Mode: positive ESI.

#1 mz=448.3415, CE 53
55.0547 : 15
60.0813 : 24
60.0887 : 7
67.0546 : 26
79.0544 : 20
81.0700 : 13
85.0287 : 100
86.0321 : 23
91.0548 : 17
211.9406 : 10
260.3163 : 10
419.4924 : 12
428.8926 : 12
Level 3: C27H45NO4 | [M+H]+ | CAR 20:4 or isomer. (acylcarnitine). Eluted at 5.6 min.
Peaks: 91.0548 C7H7+; 85.0287 C4H5O2+; 81.0700 C6H9+; 79.0544 C6H7+; 67.0546 C5H7+; 60.0813 C3H10N+; 55.0547 C4H7+

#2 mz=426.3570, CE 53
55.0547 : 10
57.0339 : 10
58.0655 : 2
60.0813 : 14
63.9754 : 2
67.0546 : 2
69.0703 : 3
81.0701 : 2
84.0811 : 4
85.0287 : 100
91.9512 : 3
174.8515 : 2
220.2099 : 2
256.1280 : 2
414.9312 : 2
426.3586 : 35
Lipid CAR 18:1 (C25H47NO4, [M+H]+), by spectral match. Compound class: acylcarnitine. Eluted at 5.6 min.
Peaks: 426.3586 precursor; 85.0287 C4H5O2+; 81.0701 C6H9+; 69.0703 C5H9+; 67.0546 C5H7+; 60.0813 C3H10N+; 57.0339 C3H5O+; 55.0547 C4H7+

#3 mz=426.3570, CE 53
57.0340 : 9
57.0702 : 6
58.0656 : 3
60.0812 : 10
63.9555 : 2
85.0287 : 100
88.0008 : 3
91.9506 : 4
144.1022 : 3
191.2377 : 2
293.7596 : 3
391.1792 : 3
The ion is C25H48NO4+. Likely class: Fatty Acyls. (p = 1.00). Eluted at 5.6 min.
Peaks: 85.0287 C4H5O2+; 60.0812 C3H10N+; 57.0702 C4H9+; 57.0340 C3H5O+

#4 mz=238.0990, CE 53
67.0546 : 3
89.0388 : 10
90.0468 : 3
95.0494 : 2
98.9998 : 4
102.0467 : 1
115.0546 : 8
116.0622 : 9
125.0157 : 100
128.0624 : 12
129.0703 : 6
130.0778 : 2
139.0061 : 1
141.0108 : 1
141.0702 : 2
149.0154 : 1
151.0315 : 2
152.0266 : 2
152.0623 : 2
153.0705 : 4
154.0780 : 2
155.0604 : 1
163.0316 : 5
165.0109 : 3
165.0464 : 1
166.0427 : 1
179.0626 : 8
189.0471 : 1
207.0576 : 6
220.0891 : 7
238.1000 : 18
[M+H]+ of Ketamine (C13H16ClNO); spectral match. c1(Cl)ccccc1C1(NC)CCCCC1=O. Class: Benzenoids > Benzene and substituted derivatives. Eluted at 5.7 min.
Peaks: 238.1000 precursor; 165.0464 C10H10Cl+ (loss of C3H7NO); 165.0109 C9H6ClO+ (loss of C4H11N); 163.0316 C10H8Cl+ (loss of C3H9NO); 152.0266 C8H7ClN+ (loss of C5H10O); 151.0315 C9H8Cl+ (loss of C4H9NO); 149.0154 C9H6Cl+ (loss of C4H11NO); 141.0702 C11H9+ (loss of C2H8ClNO); 141.0108 C7H6ClO+ (loss of C6H11N); 129.0703 C10H9+; 128.0624 C10H8+•; 125.0157 C7H6Cl+ chlorobenzyl; 115.0546 C9H7+; 98.9998 C5H4Cl+; 89.0388 C7H5+; 67.0546 C5H7+

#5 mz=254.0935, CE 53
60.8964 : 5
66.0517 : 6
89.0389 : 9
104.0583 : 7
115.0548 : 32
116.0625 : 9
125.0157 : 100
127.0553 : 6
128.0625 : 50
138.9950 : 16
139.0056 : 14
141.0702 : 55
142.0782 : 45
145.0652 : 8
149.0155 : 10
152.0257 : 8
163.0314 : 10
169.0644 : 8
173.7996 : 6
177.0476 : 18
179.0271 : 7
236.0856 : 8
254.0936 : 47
Best ion formula, uncertain: C13H17ClNO2+. (p = 0.82). Eluted at 5.7 min.
Peaks: 254.0936 precursor; 179.0271 C10H8ClO+ (loss of C3H9NO); 177.0476 C11H10Cl+ (loss of C2H7NO2); 163.0314 C10H8Cl+ (loss of C3H9NO2); 152.0257 C8H7ClN+; 149.0155 C9H6Cl+; 145.0652 C10H9O+; 142.0782 C11H10+•; 141.0702 C11H9+; 138.9950 C7H4ClO+; 128.0625 C10H8+•; 127.0553 C10H7+; 125.0157 C7H6Cl+; 115.0548 C9H7+; 89.0389 C7H5+

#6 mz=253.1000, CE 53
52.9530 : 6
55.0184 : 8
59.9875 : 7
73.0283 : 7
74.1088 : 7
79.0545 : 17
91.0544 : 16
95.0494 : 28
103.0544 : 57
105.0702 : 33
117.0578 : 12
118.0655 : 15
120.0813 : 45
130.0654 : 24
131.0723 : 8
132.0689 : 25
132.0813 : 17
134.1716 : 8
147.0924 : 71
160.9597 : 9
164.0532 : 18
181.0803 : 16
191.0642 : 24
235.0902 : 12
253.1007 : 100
Likely formula C12H16N2O2S ([M+H]+, ion C12H17N2O2S+). Likely class: Benzene and substituted derivatives. (p = 0.95). Eluted at 5.8 min.
Peaks: 253.1007 precursor; 235.0902 C12H15N2OS+ (loss of H2O); 191.0642 C10H11N2S+ (loss of C2H6O2); 181.0803 C9H13N2S+ (loss of C3H4O2); 164.0532 C9H10NS+ (loss of C3H7NO2); 147.0924 C9H11N2+; 132.0813 C9H10N+; 132.0689 C8H8N2+•; 130.0654 C9H8N+; 120.0813 C8H10N+; 118.0655 C8H8N+; 117.0578 C8H7N+•; 105.0702 C8H9+; 103.0544 C8H7+; 95.0494 C6H7O+; 91.0544 C7H7+; 79.0545 C6H7+; 73.0283 C3H5O2+; 55.0184 C3H3O+

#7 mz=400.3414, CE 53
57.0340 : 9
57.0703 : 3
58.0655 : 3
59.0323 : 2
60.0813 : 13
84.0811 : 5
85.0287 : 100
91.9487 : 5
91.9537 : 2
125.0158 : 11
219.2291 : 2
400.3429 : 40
The ion is C23H46NO4+. Likely class: Fatty Acyls. (p = 1.00). Eluted at 5.8 min.
Peaks: 400.3429 precursor; 85.0287 C4H5O2+; 84.0811 C5H10N+; 60.0813 C3H10N+; 57.0340 C3H5O+

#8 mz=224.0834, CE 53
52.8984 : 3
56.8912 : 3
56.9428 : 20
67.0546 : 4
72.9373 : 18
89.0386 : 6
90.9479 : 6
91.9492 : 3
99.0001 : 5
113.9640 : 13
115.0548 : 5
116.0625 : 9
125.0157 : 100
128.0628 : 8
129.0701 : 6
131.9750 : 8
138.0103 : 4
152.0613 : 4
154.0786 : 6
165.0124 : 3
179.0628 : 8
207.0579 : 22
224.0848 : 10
The ion is C12H15ClNO+. Likely class: Benzene and substituted derivatives. (p = 1.00). Eluted at 5.8 min.
Peaks: 224.0848 precursor; 207.0579 C12H12ClO+ (loss of NH3); 179.0628 C11H12Cl+ (loss of CH3NO); 129.0701 C10H9+ (loss of C2H6ClNO); 125.0157 C7H6Cl+ (loss of C5H9NO); 115.0548 C9H7+; 99.0001 C5H4Cl+; 89.0386 C7H5+; 67.0546 C5H7+

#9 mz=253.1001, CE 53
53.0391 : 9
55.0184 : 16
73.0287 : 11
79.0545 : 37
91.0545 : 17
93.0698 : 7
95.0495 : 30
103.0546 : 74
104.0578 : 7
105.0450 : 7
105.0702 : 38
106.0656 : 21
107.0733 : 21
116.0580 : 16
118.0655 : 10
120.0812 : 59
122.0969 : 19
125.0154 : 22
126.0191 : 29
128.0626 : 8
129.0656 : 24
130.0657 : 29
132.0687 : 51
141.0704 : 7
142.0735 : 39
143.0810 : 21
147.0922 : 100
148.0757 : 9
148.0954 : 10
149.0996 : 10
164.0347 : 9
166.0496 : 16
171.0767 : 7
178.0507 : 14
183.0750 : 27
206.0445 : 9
Likely formula C12H16N2O2S ([M+H]+, ion C12H17N2O2S+). Likely class: Benzene and substituted derivatives. (p = 0.95). Eluted at 5.9 min.
Peaks: 148.0757 C9H10NO+; 147.0922 C9H11N2+; 141.0704 C11H9+; 132.0687 C8H8N2+•; 130.0657 C9H8N+; 129.0656 C5H9N2O2+; 122.0969 C8H12N+; 120.0812 C8H10N+; 118.0655 C8H8N+; 107.0733 C7H9N+•; 106.0656 C7H8N+; 105.0702 C8H9+; 105.0450 C6H5N2+; 103.0546 C8H7+; 95.0495 C6H7O+; 93.0698 C7H9+; 91.0545 C7H7+; 79.0545 C6H7+; 73.0287 C3H5O2+; 55.0184 C3H3O+; 53.0391 C4H5+

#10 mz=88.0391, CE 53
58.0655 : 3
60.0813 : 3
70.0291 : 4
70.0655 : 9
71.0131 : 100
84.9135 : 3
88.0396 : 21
The ion is C3H6NO2+. (p = 1.00). Eluted at 5.9 min.
Peaks: 88.0396 precursor; 71.0131 C3H3O2+ (loss of NH3); 70.0291 C3H4NO+ (loss of H2O)

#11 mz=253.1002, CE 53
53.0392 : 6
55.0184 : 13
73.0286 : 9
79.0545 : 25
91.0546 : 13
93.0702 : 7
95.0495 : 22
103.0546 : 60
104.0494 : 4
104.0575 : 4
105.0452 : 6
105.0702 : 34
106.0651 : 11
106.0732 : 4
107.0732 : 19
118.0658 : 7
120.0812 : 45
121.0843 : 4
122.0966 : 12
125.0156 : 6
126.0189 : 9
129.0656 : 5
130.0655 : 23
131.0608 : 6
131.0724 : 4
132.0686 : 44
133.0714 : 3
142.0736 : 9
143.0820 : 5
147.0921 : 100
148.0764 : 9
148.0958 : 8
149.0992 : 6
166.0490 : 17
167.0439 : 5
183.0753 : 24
Likely formula C12H16N2O2S ([M+H]+, ion C12H17N2O2S+). Likely class: Benzene and substituted derivatives. (p = 0.96). Eluted at 5.9 min.
Peaks: 148.0764 C9H10NO+; 147.0921 C9H11N2+; 143.0820 C6H11N2O2+; 132.0686 C8H8N2+•; 131.0608 C8H7N2+; 130.0655 C9H8N+; 129.0656 C5H9N2O2+; 122.0966 C8H12N+; 120.0812 C8H10N+; 118.0658 C8H8N+; 107.0732 C7H9N+•; 106.0651 C7H8N+; 105.0702 C8H9+; 105.0452 C6H5N2+; 104.0494 C7H6N+; 103.0546 C8H7+; 95.0495 C6H7O+; 93.0702 C7H9+; 91.0546 C7H7+; 79.0545 C6H7+; 73.0286 C3H5O2+; 55.0184 C3H3O+; 53.0392 C4H5+

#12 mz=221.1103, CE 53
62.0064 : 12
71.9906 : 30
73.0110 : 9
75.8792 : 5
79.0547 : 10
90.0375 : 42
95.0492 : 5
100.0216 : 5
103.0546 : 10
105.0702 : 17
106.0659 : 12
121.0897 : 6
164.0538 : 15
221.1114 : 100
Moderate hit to Xylazine, Cc1cccc(C)c1NC1=NCCCS1; C12H16N2S as [M+H]+. The formula is firmer than the structure. Class: Benzene and substituted derivatives. Eluted at 6.0 min.
Peaks: 221.1114 precursor; 164.0538 C9H10NS+ (loss of C3H7N); 121.0897 C8H11N+•; 106.0659 C7H8N+; 105.0702 C8H9+; 103.0546 C8H7+; 100.0216 C4H6NS+; 90.0375 C3H8NS+; 73.0110 C3H5S+; 71.9906 C2H2NS+; 62.0064 CH4NS+

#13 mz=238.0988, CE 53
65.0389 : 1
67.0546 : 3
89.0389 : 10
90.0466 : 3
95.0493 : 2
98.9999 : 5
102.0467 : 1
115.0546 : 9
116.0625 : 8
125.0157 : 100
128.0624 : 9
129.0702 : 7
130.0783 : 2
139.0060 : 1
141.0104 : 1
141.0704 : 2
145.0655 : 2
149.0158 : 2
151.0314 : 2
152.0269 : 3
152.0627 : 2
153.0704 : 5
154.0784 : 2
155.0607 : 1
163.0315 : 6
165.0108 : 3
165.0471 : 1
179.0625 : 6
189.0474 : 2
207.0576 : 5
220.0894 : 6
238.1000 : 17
Ketamine, C13H16ClNO, [M+H]+, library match (level 2). SMILES CNC1(c2ccccc2Cl)CCCCC1=O. Belongs to Benzene and substituted derivatives. Eluted at 6.1 min.
Peaks: 238.1000 precursor; 165.0471 C10H10Cl+ (loss of C3H7NO); 165.0108 C9H6ClO+ (loss of C4H11N); 163.0315 C10H8Cl+ (loss of C3H9NO); 152.0269 C8H7ClN+ (loss of C5H10O); 151.0314 C9H8Cl+ (loss of C4H9NO); 149.0158 C9H6Cl+ (loss of C4H11NO); 141.0704 C11H9+ (loss of C2H8ClNO); 141.0104 C7H6ClO+ (loss of C6H11N); 129.0702 C10H9+; 125.0157 C7H6Cl+ chlorobenzyl; 115.0546 C9H7+; 98.9999 C5H4Cl+; 89.0389 C7H5+; 67.0546 C5H7+

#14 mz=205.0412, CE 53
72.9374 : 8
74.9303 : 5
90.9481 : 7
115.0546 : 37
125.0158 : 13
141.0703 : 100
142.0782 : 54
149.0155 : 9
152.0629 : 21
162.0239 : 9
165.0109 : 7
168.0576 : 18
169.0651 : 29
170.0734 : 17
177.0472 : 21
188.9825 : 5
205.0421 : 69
The ion is C12H10ClO+. (p = 0.99). Eluted at 6.1 min.
Peaks: 205.0421 precursor; 177.0472 C11H10Cl+ (loss of CO); 170.0734 C12H10O+•; 169.0651 C12H9O+ (loss of HCl); 165.0109 C9H6ClO+ (loss of C3H4); 152.0629 C12H8+•; 149.0155 C9H6Cl+ (loss of C3H4O); 142.0782 C11H10+•; 141.0703 C11H9+ (loss of CHClO); 125.0158 C7H6Cl+ (loss of C5H4O); 115.0546 C9H7+ (loss of C3H3ClO)

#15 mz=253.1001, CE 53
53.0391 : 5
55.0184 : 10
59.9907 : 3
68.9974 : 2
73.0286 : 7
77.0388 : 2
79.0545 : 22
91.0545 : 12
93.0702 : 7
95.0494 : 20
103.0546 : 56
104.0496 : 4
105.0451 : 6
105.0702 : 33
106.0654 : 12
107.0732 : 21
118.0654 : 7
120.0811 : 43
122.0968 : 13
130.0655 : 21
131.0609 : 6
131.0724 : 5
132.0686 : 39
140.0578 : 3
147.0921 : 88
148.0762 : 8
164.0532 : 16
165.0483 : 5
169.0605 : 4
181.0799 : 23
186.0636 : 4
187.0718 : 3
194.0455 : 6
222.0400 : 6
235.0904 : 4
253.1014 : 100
Likely formula C12H16N2O2S ([M+H]+, ion C12H17N2O2S+). Likely class: Benzene and substituted derivatives. (p = 0.99). Eluted at 6.1 min.
Peaks: 253.1014 precursor; 235.0904 C12H15N2OS+ (loss of H2O); 181.0799 C9H13N2S+ (loss of C3H4O2); 165.0483 C8H9N2S+ (loss of C4H8O2); 164.0532 C9H10NS+ (loss of C3H7NO2); 148.0762 C9H10NO+; 147.0921 C9H11N2+; 132.0686 C8H8N2+•; 131.0609 C8H7N2+; 130.0655 C9H8N+; 122.0968 C8H12N+; 120.0811 C8H10N+; 118.0654 C8H8N+; 107.0732 C7H9N+•; 106.0654 C7H8N+; 105.0702 C8H9+; 105.0451 C6H5N2+; 104.0496 C7H6N+; 103.0546 C8H7+; 95.0494 C6H7O+; 93.0702 C7H9+; 91.0545 C7H7+; 79.0545 C6H7+; 73.0286 C3H5O2+; 55.0184 C3H3O+; 53.0391 C4H5+

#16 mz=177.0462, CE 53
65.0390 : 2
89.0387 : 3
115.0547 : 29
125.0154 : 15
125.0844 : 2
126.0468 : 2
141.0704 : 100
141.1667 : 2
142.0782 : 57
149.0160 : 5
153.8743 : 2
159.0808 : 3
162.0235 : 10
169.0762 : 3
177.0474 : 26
The ion is C11H10Cl+. (p = 0.99). Eluted at 6.1 min.
Peaks: 177.0474 precursor; 162.0235 C10H7Cl+•; 149.0160 C9H6Cl+ (loss of C2H4); 142.0782 C11H10+•; 141.0704 C11H9+ (loss of HCl); 125.0154 C7H6Cl+ (loss of C4H4); 115.0547 C9H7+ (loss of C2H3Cl)

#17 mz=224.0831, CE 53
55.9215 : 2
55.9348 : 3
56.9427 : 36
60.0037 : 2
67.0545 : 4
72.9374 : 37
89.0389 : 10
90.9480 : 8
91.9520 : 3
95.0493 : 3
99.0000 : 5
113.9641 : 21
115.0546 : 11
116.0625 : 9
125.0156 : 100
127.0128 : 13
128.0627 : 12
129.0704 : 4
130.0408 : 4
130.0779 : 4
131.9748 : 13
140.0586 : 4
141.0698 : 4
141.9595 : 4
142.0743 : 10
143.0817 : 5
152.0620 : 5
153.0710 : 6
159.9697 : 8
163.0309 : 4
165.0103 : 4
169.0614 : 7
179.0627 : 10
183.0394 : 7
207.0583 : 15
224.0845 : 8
The ion is C12H15ClNO+. Likely class: Benzene and substituted derivatives. (p = 1.00). Eluted at 6.2 min.
Peaks: 224.0845 precursor; 207.0583 C12H12ClO+ (loss of NH3); 179.0627 C11H12Cl+ (loss of CH3NO); 141.0698 C11H9+ (loss of CH6ClNO); 128.0627 C10H8+•; 125.0156 C7H6Cl+ (loss of C5H9NO); 115.0546 C9H7+; 99.0000 C5H4Cl+; 89.0389 C7H5+; 67.0545 C5H7+

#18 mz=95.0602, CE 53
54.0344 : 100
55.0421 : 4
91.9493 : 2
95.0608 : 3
The ion is C5H7N2+. (p = 1.00). Eluted at 6.2 min.
Peaks: 95.0608 precursor; 54.0344 C3H4N+ (loss of C2H3N)

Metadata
Organism or sample type: Rattus norvegicus
Instrument: Thermo Q Exactive Orbitrap
Time: 3 weeks treatment
Treatment: vehicle (saline)
Material: serum
Health: control (group housed)
Sample: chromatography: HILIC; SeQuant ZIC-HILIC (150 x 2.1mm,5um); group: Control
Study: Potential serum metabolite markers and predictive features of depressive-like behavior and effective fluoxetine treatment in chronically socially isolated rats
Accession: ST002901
